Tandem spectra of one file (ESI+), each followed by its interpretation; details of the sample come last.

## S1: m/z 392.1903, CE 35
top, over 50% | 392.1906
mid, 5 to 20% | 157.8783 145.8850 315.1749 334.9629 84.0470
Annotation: No confident match or formula. Eluted at 259 s.

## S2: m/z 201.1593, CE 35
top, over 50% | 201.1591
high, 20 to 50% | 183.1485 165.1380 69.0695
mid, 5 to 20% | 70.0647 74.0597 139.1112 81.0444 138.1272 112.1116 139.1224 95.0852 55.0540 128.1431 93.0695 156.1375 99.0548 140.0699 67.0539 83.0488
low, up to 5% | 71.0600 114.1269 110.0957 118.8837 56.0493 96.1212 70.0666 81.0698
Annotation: Ion formula C10H21N2O2+; adduct and structure open. Estimated probability 0.93. Eluted at 260 s.
Peak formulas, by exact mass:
  201.1591 precursor
  183.1485 C10H19N2O+ loss of H2O
  165.1380 C10H17N2+ loss of 2 H2O
  156.1375 C9H18NO+ loss of CH3NO
  139.1224 C8H15N2+ loss of C2H6O2
  139.1112 C9H15O+ loss of CH6N2O
  138.1272 C9H16N+ loss of CH5NO2
  128.1431 C8H18N+ loss of C2H3NO2
  114.1269 C7H16N+ loss of C3H5NO2
  112.1116 C7H14N+ loss of C3H7NO2
  110.0957 C7H12N+ loss of C3H9NO2
  99.0548 C4H7N2O+
  95.0852 C7H11+
  93.0695 C7H9+
  83.0488 C5H7O+
  81.0698 C6H9+
  81.0444 C4H5N2+
  74.0597 C3H8NO+
  71.0600 C3H7N2+
  70.0647 C4H8N+
  69.0695 C5H9+
  67.0539 C5H7+
  56.0493 C3H6N+
  55.0540 C4H7+

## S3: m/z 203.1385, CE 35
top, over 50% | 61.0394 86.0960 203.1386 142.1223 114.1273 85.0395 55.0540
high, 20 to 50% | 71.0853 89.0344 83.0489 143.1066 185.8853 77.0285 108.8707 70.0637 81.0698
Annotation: Ion formula C9H19N2O3+; adduct and structure open. Estimated probability 1.00. Eluted at 260 s.
Peak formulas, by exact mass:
  203.1386 precursor
  143.1066 C8H15O2+ loss of CH4N2O
  142.1223 C8H16NO+ loss of CH3NO2
  114.1273 C7H16N+ loss of C2H3NO3
  89.0344 C2H5N2O2+
  86.0960 C5H12N+
  85.0395 C3H5N2O+
  83.0489 C5H7O+
  81.0698 C6H9+
  71.0853 C5H11+
  55.0540 C4H7+

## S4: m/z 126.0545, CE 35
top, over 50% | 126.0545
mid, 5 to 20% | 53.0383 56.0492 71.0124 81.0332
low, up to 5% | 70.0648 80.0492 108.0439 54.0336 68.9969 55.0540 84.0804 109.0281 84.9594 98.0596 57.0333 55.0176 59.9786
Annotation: Ion formula C6H8NO2+; adduct and structure open. Estimated probability 1.00. Eluted at 261 s.
Peak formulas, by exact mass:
  126.0545 precursor
  109.0281 C6H5O2+ loss of NH3
  108.0439 C6H6NO+ loss of H2O
  98.0596 C5H8NO+ loss of CO
  81.0332 C5H5O+ loss of CH3NO
  80.0492 C5H6N+ loss of CH2O2
  71.0124 C3H3O2+ loss of C3H5N
  70.0648 C4H8N+ loss of C2O2
  68.9969 C3HO2+ loss of C3H7N
  57.0333 C3H5O+ loss of C3H3NO
  56.0492 C3H6N+ loss of C3H2O2
  55.0540 C4H7+ loss of C2HNO2
  55.0176 C3H3O+ loss of C3H5NO
  54.0336 C3H4N+ loss of C3H4O2
  53.0383 C4H5+ loss of C2H3NO2

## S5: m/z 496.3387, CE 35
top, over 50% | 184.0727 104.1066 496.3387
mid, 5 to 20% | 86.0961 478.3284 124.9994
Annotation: LPC 16:0, C24H50NO7P, [M+H]+; lysophosphatidylcholine by its class-specific fragments. Eluted at 262 s.
Peak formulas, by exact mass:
  496.3387 precursor
  478.3284 C24H49NO6P+ loss of H2O
  184.0727 C5H15NO4P+
  124.9994 C2H6O4P+
  104.1066 C5H14NO+
  86.0961 C5H12N+

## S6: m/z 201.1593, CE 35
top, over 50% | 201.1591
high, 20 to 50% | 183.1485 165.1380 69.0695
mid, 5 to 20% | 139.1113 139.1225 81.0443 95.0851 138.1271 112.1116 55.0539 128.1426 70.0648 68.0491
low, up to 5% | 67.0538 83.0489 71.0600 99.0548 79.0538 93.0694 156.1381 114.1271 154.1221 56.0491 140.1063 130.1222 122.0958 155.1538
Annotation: C10H21N2O2+; most likely C10H20N2O2 as [M+H]+. No structure assigned. Estimated probability 0.71. Eluted at 263 s.
Peak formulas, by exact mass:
  201.1591 precursor
  183.1485 C10H19N2O+ loss of H2O
  165.1380 C10H17N2+ loss of 2 H2O
  156.1381 C9H18NO+ loss of CH3NO
  155.1538 C9H19N2+ loss of CH2O2
  154.1221 C9H16NO+ loss of CH5NO
  140.1063 C8H14NO+ loss of C2H7NO
  139.1225 C8H15N2+ loss of C2H6O2
  139.1113 C9H15O+ loss of CH6N2O
  138.1271 C9H16N+ loss of CH5NO2
  130.1222 C7H16NO+ loss of C3H5NO
  128.1426 C8H18N+ loss of C2H3NO2
  122.0958 C8H12N+ loss of C2H9NO2
  114.1271 C7H16N+ loss of C3H5NO2
  112.1116 C7H14N+ loss of C3H7NO2
  99.0548 C4H7N2O+
  95.0851 C7H11+
  93.0694 C7H9+
  83.0489 C5H7O+
  81.0443 C4H5N2+
  79.0538 C6H7+
  71.0600 C3H7N2+
  70.0648 C4H8N+
  69.0695 C5H9+
  68.0491 C4H6N+
  67.0538 C5H7+
  56.0491 C3H6N+
  55.0539 C4H7+

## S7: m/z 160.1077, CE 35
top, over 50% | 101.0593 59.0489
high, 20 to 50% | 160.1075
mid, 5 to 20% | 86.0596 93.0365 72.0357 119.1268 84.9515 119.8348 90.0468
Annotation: C6H14N3O2+; most likely C6H13N3O2 as [M+H]+. No structure assigned. Class: Carboxylic acids and derivatives. Estimated probability 0.97. Eluted at 263 s.
Possible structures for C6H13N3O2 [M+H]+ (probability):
  Guanidinobutyric acid methyl ester, COC(=O)CCCNC(=N)N 0.48
  none of these 0.52
Peak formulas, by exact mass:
  160.1075 precursor
  101.0593 C5H9O2+ loss of CH5N3
  86.0596 C4H8NO+ loss of C2H6N2O
  59.0489 C3H7O+

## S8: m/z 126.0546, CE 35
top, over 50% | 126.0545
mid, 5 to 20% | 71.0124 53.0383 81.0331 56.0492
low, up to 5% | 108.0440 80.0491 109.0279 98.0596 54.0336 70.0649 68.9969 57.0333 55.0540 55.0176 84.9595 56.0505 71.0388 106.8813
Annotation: Ion formula C6H8NO2+; adduct and structure open. Estimated probability 1.00. Eluted at 264 s.
Peak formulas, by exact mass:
  126.0545 precursor
  109.0279 C6H5O2+ loss of NH3
  108.0440 C6H6NO+ loss of H2O
  98.0596 C5H8NO+ loss of CO
  81.0331 C5H5O+ loss of CH3NO
  80.0491 C5H6N+ loss of CH2O2
  71.0124 C3H3O2+ loss of C3H5N
  70.0649 C4H8N+ loss of C2O2
  68.9969 C3HO2+ loss of C3H7N
  57.0333 C3H5O+ loss of C3H3NO
  56.0492 C3H6N+ loss of C3H2O2
  55.0540 C4H7+ loss of C2HNO2
  55.0176 C3H3O+ loss of C3H5NO
  54.0336 C3H4N+ loss of C3H4O2
  53.0383 C4H5+ loss of C2H3NO2

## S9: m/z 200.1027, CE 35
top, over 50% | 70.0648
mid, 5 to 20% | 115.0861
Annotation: C8H14N3O3+; most likely C8H13N3O3 as [M+H]+. No structure assigned. Class: Carboxylic acids and derivatives. Estimated probability 0.97. Eluted at 265 s.
Possible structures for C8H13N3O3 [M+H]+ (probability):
  1-(2-formamidoacetyl)pyrrolidine-2-carboxamide, NC(=O)C1CCCN1C(=O)CNC=O 0.42
  none of these 0.58
Peak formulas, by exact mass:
  115.0861 C5H11N2O+ loss of C3H3NO2
  70.0648 C4H8N+

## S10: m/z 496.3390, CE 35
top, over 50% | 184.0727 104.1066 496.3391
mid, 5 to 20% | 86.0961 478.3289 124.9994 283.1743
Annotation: lysophosphatidylcholine; LPC 16:0; C24H50NO7P; [M+H]+. Eluted at 266 s.
Peak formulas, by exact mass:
  496.3391 precursor
  184.0727 C5H15NO4P+
  124.9994 C2H6O4P+
  104.1066 C5H14NO+
  86.0961 C5H12N+

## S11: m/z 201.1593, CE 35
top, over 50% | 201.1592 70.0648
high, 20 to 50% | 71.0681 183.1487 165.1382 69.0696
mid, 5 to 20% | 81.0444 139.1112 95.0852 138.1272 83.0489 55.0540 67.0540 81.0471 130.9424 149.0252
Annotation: Ion formula C10H21N2O2+; adduct and structure open. Estimated probability 0.95. Eluted at 266 s.
Peak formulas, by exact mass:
  201.1592 precursor
  183.1487 C10H19N2O+ loss of H2O
  165.1382 C10H17N2+ loss of 2 H2O
  139.1112 C9H15O+ loss of CH6N2O
  138.1272 C9H16N+ loss of CH5NO2
  95.0852 C7H11+
  83.0489 C5H7O+
  81.0444 C4H5N2+
  70.0648 C4H8N+
  69.0696 C5H9+
  67.0540 C5H7+
  55.0540 C4H7+

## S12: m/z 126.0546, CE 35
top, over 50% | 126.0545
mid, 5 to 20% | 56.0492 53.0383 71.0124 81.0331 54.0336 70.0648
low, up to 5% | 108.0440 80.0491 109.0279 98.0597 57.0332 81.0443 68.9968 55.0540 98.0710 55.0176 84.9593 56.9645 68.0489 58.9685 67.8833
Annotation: Ion formula C6H8NO2+; adduct and structure open. Estimated probability 1.00. Eluted at 267 s.
Peak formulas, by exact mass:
  126.0545 precursor
  109.0279 C6H5O2+ loss of NH3
  108.0440 C6H6NO+ loss of H2O
  98.0597 C5H8NO+ loss of CO
  81.0331 C5H5O+ loss of CH3NO
  80.0491 C5H6N+ loss of CH2O2
  71.0124 C3H3O2+ loss of C3H5N
  70.0648 C4H8N+ loss of C2O2
  68.9968 C3HO2+ loss of C3H7N
  68.0489 C4H6N+ loss of C2H2O2
  57.0332 C3H5O+ loss of C3H3NO
  56.0492 C3H6N+ loss of C3H2O2
  55.0540 C4H7+ loss of C2HNO2
  55.0176 C3H3O+ loss of C3H5NO
  54.0336 C3H4N+ loss of C3H4O2
  53.0383 C4H5+ loss of C2H3NO2

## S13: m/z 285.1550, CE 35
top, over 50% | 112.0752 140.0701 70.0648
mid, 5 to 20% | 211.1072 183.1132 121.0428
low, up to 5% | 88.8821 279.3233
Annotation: C12H21N4O4+; most likely C12H20N4O4 as [M+H]+. No structure assigned. Estimated probability 1.00. Eluted at 267 s.
Possible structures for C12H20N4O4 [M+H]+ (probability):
  CC(=O)N1CCCC1C(=O)NC(C)C(=O)NCC(N)=O (in silico) 0.23
  none of these 0.77
Peak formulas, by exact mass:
  211.1072 C10H15N2O3+ loss of C2H6N2O
  140.0701 C7H10NO2+
  112.0752 C6H10NO+
  70.0648 C4H8N+

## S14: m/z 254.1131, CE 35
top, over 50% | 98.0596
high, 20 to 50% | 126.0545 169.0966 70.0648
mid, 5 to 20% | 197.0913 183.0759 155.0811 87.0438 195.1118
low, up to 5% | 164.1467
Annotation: Ion formula C11H16N3O4+; adduct and structure open. Class: Carboxylic acids and derivatives. Estimated probability 0.99. Eluted at 268 s.
Peak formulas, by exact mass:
  197.0913 C9H13N2O3+ loss of C2H3NO
  195.1118 C10H15N2O2+ loss of CHNO2
  183.0759 C8H11N2O3+ loss of C3H5NO
  169.0966 C8H13N2O2+ loss of C3H3NO2
  155.0811 C7H11N2O2+ loss of C4H5NO2
  126.0545 C6H8NO2+
  98.0596 C5H8NO+
  87.0438 C4H7O2+
  70.0648 C4H8N+

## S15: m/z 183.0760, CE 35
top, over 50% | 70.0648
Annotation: C8H11N2O3+; most likely C8H10N2O3 as [M+H]+. No structure assigned. Estimated probability 0.83. Eluted at 268 s.
Possible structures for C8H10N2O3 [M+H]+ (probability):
  2-[(2S)-pyrrolidin-2-yl]-1,3-oxazole-4-carboxylic acid, O=C(O)c1coc(C2CCCN2)n1 0.25
  none of these 0.75
Peak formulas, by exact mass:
  70.0648 C4H8N+

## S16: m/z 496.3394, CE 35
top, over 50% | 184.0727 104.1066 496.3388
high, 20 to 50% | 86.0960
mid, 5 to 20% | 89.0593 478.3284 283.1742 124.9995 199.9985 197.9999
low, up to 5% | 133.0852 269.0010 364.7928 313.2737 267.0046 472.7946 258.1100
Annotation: Lipid: LPC 16:0 (C24H50NO7P, [M+H]+). Branching and the place of the chain on the backbone are not determined. Eluted at 269 s.
Peak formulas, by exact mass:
  496.3388 precursor
  478.3284 C24H49NO6P+ loss of H2O
  184.0727 C5H15NO4P+
  124.9995 C2H6O4P+
  104.1066 C5H14NO+
  86.0960 C5H12N+

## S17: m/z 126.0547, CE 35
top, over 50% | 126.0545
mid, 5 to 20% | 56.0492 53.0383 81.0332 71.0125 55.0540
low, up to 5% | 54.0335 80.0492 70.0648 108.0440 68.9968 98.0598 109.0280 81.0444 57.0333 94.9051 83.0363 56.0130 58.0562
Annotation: Ion formula C6H8NO2+; adduct and structure open. Estimated probability 1.00. Eluted at 270 s.
Peak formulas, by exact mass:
  126.0545 precursor
  109.0280 C6H5O2+ loss of NH3
  108.0440 C6H6NO+ loss of H2O
  98.0598 C5H8NO+ loss of CO
  81.0332 C5H5O+ loss of CH3NO
  80.0492 C5H6N+ loss of CH2O2
  71.0125 C3H3O2+ loss of C3H5N
  70.0648 C4H8N+ loss of C2O2
  68.9968 C3HO2+ loss of C3H7N
  57.0333 C3H5O+ loss of C3H3NO
  56.0492 C3H6N+ loss of C3H2O2
  56.0130 C2H2NO+ loss of C4H6O
  55.0540 C4H7+ loss of C2HNO2
  54.0335 C3H4N+ loss of C3H4O2
  53.0383 C4H5+ loss of C2H3NO2

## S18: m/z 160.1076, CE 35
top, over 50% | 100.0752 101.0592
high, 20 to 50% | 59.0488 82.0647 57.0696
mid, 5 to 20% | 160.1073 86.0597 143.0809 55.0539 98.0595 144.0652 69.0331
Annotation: C6H14N3O2+; most likely C6H13N3O2 as [M+H]+. No structure assigned. Estimated probability 0.97. Eluted at 271 s.
Possible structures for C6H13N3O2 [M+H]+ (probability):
  delta-guanidinovaleric acid, N=C(N)NCCCCC(=O)O 0.34
  none of these 0.66
Peak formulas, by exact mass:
  160.1073 precursor
  143.0809 C6H11N2O2+ loss of NH3
  101.0592 C5H9O2+ loss of CH5N3
  100.0752 C5H10NO+ loss of CH4N2O
  98.0595 C5H8NO+ loss of CH6N2O
  86.0597 C4H8NO+ loss of C2H6N2O
  82.0647 C5H8N+ loss of CH6N2O2
  69.0331 C4H5O+ loss of C2H9N3O
  59.0488 C3H7O+
  57.0696 C4H9+
  55.0539 C4H7+

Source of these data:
Source: Homo sapiens
Mass spectrometer: Obitrap ID-X Tribrid
Time: 2-10 days (fresh, pre-placement)
Clinical group: deceased body donor
Method: HILIC, positive ESI, metabolomics
Decomposition stage: Fresh
Material: tibial bone
Dataset: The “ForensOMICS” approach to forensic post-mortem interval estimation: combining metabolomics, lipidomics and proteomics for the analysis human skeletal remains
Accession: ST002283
